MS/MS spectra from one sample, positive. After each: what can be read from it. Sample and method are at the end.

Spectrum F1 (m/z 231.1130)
mz[56.0504]=27 C3H6N+ loss of C10H9NO2
mz[70.0657]=26
mz[72.0816]=32
mz[74.0241]=48 C2H4NO2+ loss of C11H11N
mz[84.0811]=34
mz[84.9602]=31
mz[86.0970]=100
mz[102.0554]=51 C4H8NO2+ loss of C9H7N
mz[130.0652]=282 C9H8N+ indolylmethyl (quinolinium)
mz[144.0809]=341 C10H10N+ loss of C3H5NO2
mz[146.0602]=282 C9H8NO+ loss of C4H7NO
mz[146.0965]=83
mz[154.0654]=65 C11H8N+ loss of C2H7NO2
mz[158.0965]=999 C11H12N+ loss of C2H3NO2
mz[168.0812]=213 C12H10N+ loss of CH5NO2
mz[170.0962]=52 C12H12N+ loss of CH3NO2
mz[185.1077]=67 C12H13N2+ loss of CH2O2
mz[188.0705]=409 C11H10NO2+ loss of C2H5N
mz[214.0868]=250 C13H12NO2+ loss of NH3
mz[231.1130]=204 C13H15N2O2+ (precursor)
Result: Putatively Tetrahydroharman-3-carboxylic acid (C13H14N2O2, [M+H]+): CC1NC(C(=O)O)Cc2c1[nH]c1ccccc21 Regioisomers cannot be ruled out by MS2. (Alkaloids and derivatives / Harmala alkaloids). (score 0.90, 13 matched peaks). Retention 1.6 min.

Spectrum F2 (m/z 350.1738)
mz[60.0451]=80 C2H6NO+
mz[62.0183]=31
mz[70.0658]=126 C4H8N+
mz[72.0815]=82 C4H10N+
mz[84.0812]=75 C5H10N+
mz[86.0970]=307 C5H12N+
mz[87.0557]=80 C3H7N2O+
mz[104.0535]=50 C4H10NS+
mz[105.0662]=38
mz[111.1122]=39
mz[128.1067]=59 C7H14NO+
mz[132.0425]=41
mz[140.0694]=44
mz[150.0586]=86 C5H12NO2S+
mz[173.1286]=999 C8H17N2O2+ loss of C6H11NO3S
mz[201.1230]=136 C9H17N2O3+ loss of C5H11NO2S
mz[310.1938]=61
Result: Ion C14H28N3O5S+, likely [M+H]+ of C14H27N3O5S; structure open. Likely class: Carboxylic acids and derivatives. (p = 0.97). Retention 1.8 min.
Ranked candidates for C14H27N3O5S [M+H]+: Ser-Ile-Met, CCC(C)C(NC(=O)C(N)CO)C(=O)NC(CCSC)C(=O)O 0.11; Ser-Leu-Met, CSCCC(NC(=O)C(CC(C)C)NC(=O)C(N)CO)C(=O)O 0.06; other 0.83

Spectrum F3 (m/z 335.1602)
mz[55.0548]=54 C4H7+
mz[70.0658]=157 C4H8N+
mz[72.0816]=94 C4H10N+
mz[84.0448]=46 C4H6NO+
mz[84.0814]=172 C5H10N+
mz[86.0970]=190 C5H12N+
mz[101.0600]=56 C5H9O2+
mz[110.0712]=32
mz[116.0707]=26 C5H10NO2+
mz[120.0812]=73 C8H10N+
mz[129.1022]=51 C6H13N2O+
mz[135.0550]=71 C7H7N2O+
mz[136.0752]=39 C8H10NO+ loss of C9H13NO4
mz[159.0909]=21
mz[166.0861]=26 C9H12NO2+ loss of C8H11NO3
mz[192.1029]=27 C11H14NO2+ loss of C6H9NO3
mz[235.1084]=192 C12H15N2O3+ loss of C5H8O2
mz[243.2610]=22
mz[275.1387]=59 C15H19N2O3+ loss of C2H4O2
mz[317.1508]=100 C17H21N2O4+ loss of H2O
mz[318.1762]=26
mz[335.1598]=999 C17H23N2O5+ (precursor)
Result: Tentative composition C17H23N2O5+. Another ion of the same compound would help confirm this. (p = 0.74). Retention 2.4 min.

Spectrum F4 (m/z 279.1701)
mz[70.0658]=75 C4H8N+
mz[84.0814]=22 C5H10N+ loss of C10H13NO3
mz[86.0970]=956 C5H12N+ loss of C10H11NO3
mz[120.0810]=999 C8H10N+ loss of C7H13NO3
mz[124.0867]=20
mz[132.1022]=29 C6H14NO2+ loss of C9H9NO
mz[149.0233]=27 C8H5O3+ loss of C7H18N2
mz[166.0863]=103 C9H12NO2+ loss of C6H11NO
mz[204.0437]=52
mz[279.1699]=87 C15H23N2O3+ (precursor)
Result: C15H22N2O3, [M+H]+: H-Leu-Phe-OH or an isomer (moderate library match). c1ccc(CC(NC(=O)C(N)CC(C)C)C(=O)O)cc1 The isomer H-Phe-Leu-OH (CC(C)CC(NC(=O)C(N)Cc1ccccc1)C(=O)O) fits about as well. Compound class: Carboxylic acids and derivatives. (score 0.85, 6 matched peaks). Retention 2.5 min.

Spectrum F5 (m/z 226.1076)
mz[55.0550]=23
mz[86.0970]=44 C5H12N+ loss of C6H4O4
mz[101.0602]=37
mz[120.0810]=50 C8H10N+ loss of C3H6O4
mz[122.0603]=25
mz[126.0552]=40
mz[166.0863]=999 C9H12NO2+ loss of C2H4O2
mz[180.1016]=34
mz[184.0969]=176 C9H14NO3+ loss of C2H2O
mz[208.0971]=28
mz[226.1074]=153 C11H16NO4+ (precursor)
Result: Composition C11H16NO4+; not identified further. (p = 1.00). Retention 2.7 min.

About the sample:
Sample origin: Homo sapiens
Mass spectrometer: Q Exactive
Study design: Pilot study of an anti-inflammatory diet in patients with active rheumatoid arthritis. Plasma and fecal samples were collected from each patient at three time points (T1, T2, T3) during the diet. Food items and blanks were also run.
Sample metadata: material: feces; treatment: anti-inflammatory diet; extract: methanol-water (1:1); method: C18 reverse phase, ESI positive, Q Exactive; time: visit T2; clinical group: rheumatoid arthritis
Project: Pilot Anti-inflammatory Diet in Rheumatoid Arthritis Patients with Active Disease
Tags: rheumatoid arthritis, diet
